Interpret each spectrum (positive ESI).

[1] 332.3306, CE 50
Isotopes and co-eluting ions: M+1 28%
(332.3316,28) C23H42N+ (precursor); (240.2693,19) C16H34N+ (loss of C7H8); (91.0541,100) C7H7+; (84.0810,5) C5H10N+; (58.0650,38) C3H8N+
-> Benzyl-dimethyl-tetradecylammonium, CCCCCCCCCCCCCC[N+](C)(C)Cc1ccccc1 or a close isomer (C23H42N, [M]+). Class: Benzene and substituted derivatives. Estimated probability 0.95. Retention time: 826 s.
Ranked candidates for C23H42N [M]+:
- Benzyl-dimethyl-tetradecylammonium, CCCCCCCCCCCCCC[N+](C)(C)Cc1ccccc1: 95%
- not listed: 5%

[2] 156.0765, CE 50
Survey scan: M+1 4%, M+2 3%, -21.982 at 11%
(156.0767,6) C6H10N3O2+ (precursor); (110.0711,100) C5H8N3+ histidine immonium; (95.0605,9) C5H7N2+ (loss of CH3NO2); (93.0447,12) C5H5N2+ (loss of CH5NO2); (83.0603,12) C4H7N2+ from *Cc1cnc[nH]1; (56.0495,4) C3H6N+
-> Neutral formula C6H9N3O2 ([M+H]+); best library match histidine, SMILES NC(Cc1cnc[nH]1)C(=O)O. Belongs to Carboxylic acids and derivatives. Retention time: 827 s.

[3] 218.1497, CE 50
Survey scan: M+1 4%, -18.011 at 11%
(147.1124,19) C6H15N2O2+ (loss of C3H5NO); (130.0861,29) C6H12NO2+ (loss of C3H8N2O); (129.1019,17) C6H13N2O+ (loss of C3H7NO2); (84.0806,100) C5H10N+
-> The ion is C9H20N3O3+. Class: Carboxylic acids and derivatives. Estimated probability 1.00. Retention time: 827 s.

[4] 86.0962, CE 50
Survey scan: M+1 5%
(86.0963,100) C5H12N+ (precursor); (69.0697,20) C5H9+ (loss of NH3); (69.0333,3); (57.0572,4); (44.0494,61) C2H6N+ (loss of C3H6); (43.0541,19) C3H7+ (loss of C2H5N)
(41.0385,19) C3H5+ (loss of C2H7N)
-> The ion is C5H12N+. Possibly formed in the source. Estimated probability 1.00. Retention time: 827 s.

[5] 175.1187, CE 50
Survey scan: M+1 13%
(175.1188,7) C6H15N4O2+ (precursor); (130.0975,9) C5H12N3O+ (loss of CH3NO); (116.0703,13) C5H10NO2+ from *CCCC(N)C(=O)O; (112.0758,9); (84.0807,9); (72.0808,5) C4H10N+
(70.0650,100) C4H8N+; (60.0555,33)
-> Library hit: Arginine; C6H14N4O2; [M+H]+; N=C(N)NCCCC(N)C(=O)O. Compound class: Carboxylic acids and derivatives. Retention time: 827 s.

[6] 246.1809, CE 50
(229.1301,5); (175.1187,34); (158.0925,18) C6H12N3O2+ (loss of C5H12O); (147.1127,9) C6H15N2O2+ (loss of C5H9NO); (130.0975,7) C5H12N3O+; (130.0862,14) C6H12NO2+
(129.1024,10) C6H13N2O+; (116.0706,22) C5H10NO2+; (115.0864,8) C5H11N2O+; (114.0664,15) C4H8N3O+; (112.0869,8) C5H10N3+; (86.0963,5) C5H12N+
(84.0806,100) C5H10N+; (72.0806,28) C4H10N+; (70.0650,74) C4H8N+; (60.0557,15)
-> Ion C11H24N3O3+, likely [M+H]+ of C11H23N3O3; structure open. Class: Carboxylic acids and derivatives. Estimated probability 0.92. Retention time: 828 s.
Ranked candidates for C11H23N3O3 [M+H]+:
- Valyllysine, CC(C)C(N)C(=O)NC(CCCCN)C(=O)O: 39%
- Lysylvaline, CC(C)C(NC(=O)C(N)CCCCN)C(=O)O: 5%
- not listed: 56%

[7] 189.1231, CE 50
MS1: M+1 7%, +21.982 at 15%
(120.0812,71); (91.1107,46); (86.0962,100) C5H12N+; (72.0808,82) C4H10N+; (69.9538,38); (55.9236,44)
(44.0494,52) C2H6N+
-> The ion is C8H17N2O3+. Class: Carboxylic acids and derivatives. Possibly formed in the source. Estimated probability 1.00. Retention time: 828 s.

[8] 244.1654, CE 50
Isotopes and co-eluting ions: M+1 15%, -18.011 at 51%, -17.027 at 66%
(130.0863,8) C6H12NO2+; (129.1022,7) C6H13N2O+; (110.0715,9) C5H8N3+; (84.0805,47) C5H10N+; (70.0650,100) C4H8N+
-> The ion is C11H22N3O3+. Class: Carboxylic acids and derivatives. Possibly formed in the source. Estimated probability 1.00. Retention time: 828 s.

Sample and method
Organism or sample type: Escherichia coli
Instrument: Thermo Orbitrap Exploris 240
Sample: strain: clinical isolate; dose: 4x MIC; material: culture supernatant; time: 0 h
Data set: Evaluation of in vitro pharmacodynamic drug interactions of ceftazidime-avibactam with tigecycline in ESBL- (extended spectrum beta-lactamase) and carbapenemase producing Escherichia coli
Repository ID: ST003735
